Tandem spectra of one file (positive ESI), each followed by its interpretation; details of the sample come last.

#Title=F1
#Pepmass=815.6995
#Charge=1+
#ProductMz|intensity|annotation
104.1061|9.4|C5H14NO+
125.0956|11.8|C8H13O+
142.9325|8.6|
165.1638|9.8|C12H21+
173.1082|9.3|
184.0715|100.0|C5H15NO4P+
187.0797|11.6|
264.2695|7.9|
296.8593|9.9|
300.2921|9.8|
303.2272|29.0|
305.2352|8.4|
331.1234|9.3|
350.9871|9.9|
389.9886|10.1|
399.1539|8.6|
400.2031|8.8|
405.2498|8.1|
415.1991|12.1|
417.1609|21.0|
419.1736|9.4|
423.1831|8.6|
437.1910|34.8|
438.1995|17.1|
439.1418|9.9|
441.3036|9.8|
454.1775|14.1|
466.1069|9.4|
536.1519|8.1|
537.1104|12.9|
538.1285|8.4|
592.4935|8.1|
629.5612|8.8|C38H78O4P+
704.0710|9.8|
743.3975|12.2|
750.1502|12.1|
//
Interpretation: Fragments are those of a sphingomyelin. Mass fits SM 42:1;O2, C47H95N2O6P, as [M+H]+. Elutes at 5.9 min.

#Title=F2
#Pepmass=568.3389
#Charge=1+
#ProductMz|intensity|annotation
104.1070|23.4|C5H14NO+
124.9999|11.4|C2H6O4P+
131.0819|10.3|
133.0810|11.0|
142.1609|9.2|
160.0381|8.8|C9H6NO2+
169.1060|13.3|
173.0165|9.9|
184.0721|100.0|C5H15NO4P+
185.0752|11.2|
185.1458|9.7|
186.0775|11.6|
201.1446|12.2|
257.0048|13.1|
280.2239|12.0|
291.1913|9.5|
319.1823|10.3|
324.1745|9.7|
353.2175|9.0|
355.2185|11.6|
362.2679|11.2|C22H36NO3+
363.2902|11.2|
412.8000|9.0|
416.1269|10.5|
472.2210|9.7|
478.2623|10.1|C30H39O3P+•
481.2308|29.2|C25H38O7P+ loss of C5H13N
482.2361|10.5|
483.2425|10.7|
507.2906|14.0|
524.1816|10.1|
550.3436|14.4|
551.3404|16.3|
552.3275|9.5|
565.2978|9.3|
565.3660|9.9|
//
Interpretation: Fragments are those of a lysophosphatidylcholine. Mass fits LPC 22:6, C30H50NO7P, as [M+H]+. Elutes at 6.6 min.

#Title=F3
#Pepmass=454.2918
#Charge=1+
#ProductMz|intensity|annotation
95.0869|5.1|
113.1189|4.4|
123.1133|5.0|
124.0123|4.3|
124.1178|5.0|
155.0094|10.8|C3H8O5P+
173.0187|6.1|
175.0225|4.1|
184.0724|6.9|C5H15NO4P+
198.0461|4.8|
282.2763|10.2|C18H36NO+
313.2712|100.0|C19H37O3+
314.2754|19.5|
315.2691|5.3|
321.2156|4.4|C16H34O4P+
337.1662|4.7|
337.2084|5.5|
343.2272|4.5|
355.2137|4.6|
//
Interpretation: The ion is C21H45NO7P+. Class: Glycerophospholipids. (p = 0.98). Elutes at 6.7 min.

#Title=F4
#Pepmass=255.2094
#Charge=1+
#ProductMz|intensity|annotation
91.0535|9.6|C7H7+
108.0891|6.8|
111.1151|6.6|
115.0532|8.2|C9H7+
116.0555|6.6|
117.0670|9.2|
119.0860|9.2|C9H11+
120.0838|8.7|
123.0427|6.2|
128.0620|29.7|C10H8+•
128.8992|6.6|
129.0697|20.6|C10H9+
131.0848|100.0|C10H11+
132.0874|12.9|
133.1176|6.7|
141.0667|5.9|
142.0747|6.3|
143.0847|43.0|C11H11+
144.0867|6.3|
145.0641|7.1|
145.0993|6.4|
155.0627|20.0|
157.0978|13.4|
159.1139|7.3|
161.1313|6.1|C12H17+ loss of C7H10
168.1121|6.2|
171.0529|5.9|
171.1153|11.3|C13H15+ loss of C6H12
173.1299|48.8|
174.1309|14.4|
185.0321|6.1|
185.1323|20.8|C14H17+ loss of C5H10
186.1342|13.7|
187.1427|8.4|
205.0968|6.6|
237.1257|6.8|
//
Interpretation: The ion is C19H27+. (p = 0.99). Elutes at 7.4 min.
Ranked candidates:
- 18-Norabieta-8,11,13-trien-4-ol, CC(C)c1ccc2c(c1)CCC1C(C)(O)CCCC21C as [M+H-H2O]+ (30%)
- CC1=CCCC2(C)c3ccc(C(C)C)cc3CCC12 as [M+H]+ (in silico) (6%)
- CC1=CCC2(C)c3ccc(C(C)C)cc3CCC2C1 as [M+H]+ (4%)
- other (60%)

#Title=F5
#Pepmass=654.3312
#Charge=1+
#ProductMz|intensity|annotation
95.0707|16.2|
119.0881|13.9|
125.0908|16.5|
126.0561|19.1|
149.0957|14.7|C10H13O+
184.0764|15.4|
186.0771|25.9|
204.0815|14.9|C15H10N+
269.1402|18.3|
291.0754|15.7|
317.1574|14.4|
327.2379|14.7|
339.2203|15.4|
346.3645|17.3|
359.2389|13.9|
364.1122|14.7|
367.1914|16.0|
372.2968|16.0|
373.2888|18.8|C28H37+
375.2293|15.7|
393.0897|16.7|C22H18O5P+
409.3410|14.4|
479.3445|15.2|
504.3275|14.1|C36H42NO+
510.3815|14.4|C37H50O+•
520.4369|14.4|
526.1788|14.7|
547.3572|15.7|
575.4330|16.5|
581.2444|100.0|C34H39NaO5P+ loss of C4H11N
582.2446|29.1|C34H40NaO5P+•
636.1307|16.7|
637.3048|79.6|C38H47NaO5P+ loss of NH3
638.3104|25.9|
638.4342|13.6|
651.4088|16.0|
//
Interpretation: Ion C38H50NNaO5P+; neutral C38H50NO5P, RDBE 15; structure open. Elutes at 8.3 min.

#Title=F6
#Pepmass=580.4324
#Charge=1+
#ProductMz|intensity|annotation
104.1075|41.4|C5H14NO+
105.1134|11.1|
124.9998|11.1|C2H6O4P+
132.1036|10.0|
137.0570|10.2|
165.0856|12.2|
167.1393|9.5|
184.0729|100.0|C5H15NO4P+
185.0726|10.8|
186.0883|12.2|C5H17NO4P+
198.0468|10.4|
207.0947|11.7|
210.0922|10.0|
254.2412|23.9|
257.2088|10.6|C15H29O3+
282.2776|11.3|C18H36NO+
286.3102|15.8|C18H40NO+
287.3132|12.8|
295.1773|11.1|C16H25NO4+•
295.2354|10.0|
295.3037|9.6|
322.3088|12.4|C21H40NO+
330.2338|10.2|
369.2635|10.4|
398.3833|10.6|
436.3474|9.6|
438.3970|12.6|
440.4315|12.2|
493.5557|10.6|
497.3460|12.4|
533.3104|10.4|
542.2077|10.4|
545.5226|10.2|
566.6835|9.8|
578.4029|15.0|
580.4340|39.7|C30H63NO7P+ (precursor)
//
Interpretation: lysophosphatidylcholine; LPC 22:0; C30H62NO7P; [M+H]+. The spectrum gives chain length, not branching or attachment site. Elutes at 9.1 min.

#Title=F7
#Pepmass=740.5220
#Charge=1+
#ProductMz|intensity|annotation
145.1031|7.5|
146.9805|9.7|
151.1459|7.1|
162.9584|8.1|
164.0085|28.7|
184.0719|100.0|C5H15NO4P+
185.0729|23.5|
186.0760|10.7|
187.0793|8.9|
188.1140|7.3|
200.1673|7.7|
203.1811|7.1|
205.1793|7.7|C11H25O3+
269.2281|8.7|
282.2791|9.0|C18H36NO+
306.2763|13.0|C20H36NO+
311.1465|7.7|
313.2696|31.0|
330.2840|11.6|
403.3543|7.5|C27H47O2+
414.2671|7.8|
559.4619|9.5|
597.4847|7.9|
599.5007|92.3|C39H67O4+
600.5077|21.6|C35H71NO4P+
601.5134|13.5|C39H69O4+
603.5360|17.4|C39H71O4+
666.4803|6.9|C38H69NO6P+ loss of C3H6O2
682.4503|8.0|
682.4849|7.3|
683.4926|13.5|
684.4928|11.2|C38H71NO7P+ loss of C3H4O
696.4695|9.0|
697.4683|13.9|C38H68NO8P+•
726.5499|6.9|
738.4944|7.9|
//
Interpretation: The ion is C41H75NO8P+. Class: Glycerophospholipids. (p = 0.91). Elutes at 9.5 min.

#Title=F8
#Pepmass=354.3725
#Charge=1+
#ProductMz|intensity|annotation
95.0859|3.3|C7H11+
98.0968|3.2|C6H12N+
99.0918|3.3|
100.1127|3.2|C6H14N+
102.0921|10.2|C5H12NO+
110.1047|3.4|
112.1119|9.3|C7H14N+
113.1360|3.7|
116.1103|5.0|
117.1107|3.5|
124.1103|3.9|
126.1280|5.3|C8H16N+
154.1631|3.2|
155.0653|2.8|
159.1166|3.2|
168.1742|3.1|C11H22N+
182.0456|2.8|
184.0742|7.4|
212.1461|3.1|
215.0923|2.8|
230.1374|3.1|
264.2593|3.1|
267.2916|3.0|
270.2738|2.8|
284.2919|14.8|C18H38NO+ loss of C5H10
285.2966|3.7|
286.3236|3.0|
294.3222|3.3|
298.3081|4.7|C19H40NO+ loss of C4H8
300.3174|2.7|
324.3215|3.4|
336.3623|19.3|C23H46N+ loss of H2O
337.3677|4.5|
338.2552|2.7|
352.3888|2.9|
354.3730|100.0|C23H48NO+ (precursor)
//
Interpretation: Level 4: C23H48NO+. Elutes at 10.8 min.

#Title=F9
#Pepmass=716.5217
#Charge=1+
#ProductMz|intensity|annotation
111.1169|6.6|C8H15+
115.0743|7.8|C6H11O2+
132.1010|8.2|C6H14NO2+
137.1312|6.4|C10H17+
151.1098|8.3|
167.0053|7.0|
175.1458|7.9|
184.0724|19.6|C5H15NO4P+
237.2140|7.1|
239.2380|7.1|
263.2356|13.3|C18H31O+
306.2754|9.2|
307.2763|6.2|
337.2709|7.7|C21H37O3+
345.2072|6.8|
349.2598|7.0|
361.2687|6.3|
399.2081|6.2|
419.2909|7.0|C22H44O5P+
454.2978|9.8|
455.3480|7.9|C23H52O6P+
455.4880|6.5|
480.5027|6.0|
497.2681|7.6|
518.4047|6.4|
535.2620|6.9|
575.5014|100.0|C37H67O4+
575.5646|9.0|
576.5068|40.4|
576.6160|6.0|
577.5095|17.5|
578.5051|10.0|
620.9294|6.5|
695.6014|8.6|
713.6559|6.3|
713.7706|9.2|
//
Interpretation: The ion is C39H75NO8P+. Class: Glycerophospholipids. (p = 0.92). Elutes at 10.9 min.

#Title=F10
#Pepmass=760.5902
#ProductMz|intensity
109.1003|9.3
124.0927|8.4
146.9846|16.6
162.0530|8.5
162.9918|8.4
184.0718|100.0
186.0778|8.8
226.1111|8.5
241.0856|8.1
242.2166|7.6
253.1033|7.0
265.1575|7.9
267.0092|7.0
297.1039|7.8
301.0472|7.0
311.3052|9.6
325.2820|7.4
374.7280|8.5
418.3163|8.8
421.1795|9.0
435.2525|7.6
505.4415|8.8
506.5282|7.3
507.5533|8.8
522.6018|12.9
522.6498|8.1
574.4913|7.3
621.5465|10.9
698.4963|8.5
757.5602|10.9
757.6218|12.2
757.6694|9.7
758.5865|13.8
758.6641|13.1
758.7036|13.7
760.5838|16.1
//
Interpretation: Unassigned. Elutes at 11.9 min.

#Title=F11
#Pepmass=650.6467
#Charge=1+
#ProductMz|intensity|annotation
252.2670|10.5|C17H34N+
264.2683|100.0|C18H34N+
265.2714|20.7|
266.2735|5.4|
282.2778|23.6|C18H36NO+
368.3867|4.3|C24H50NO+
632.6394|6.3|
633.6384|5.3|
648.5880|5.4|
//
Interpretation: Ion C42H84NO3+, likely [M+H]+ of C42H83NO3; structure open. Class: Sphingolipids. (p = 0.94). Elutes at 12.6 min.

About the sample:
Source: Homo sapiens
Acquired on: maXis
Clinical group: cystic fibrosis
Dose: pH 5.5
Treatment: culture in medium at set pH
Material: cystic fibrosis sputum
Project: WinCF pH Experiment Dec 2015
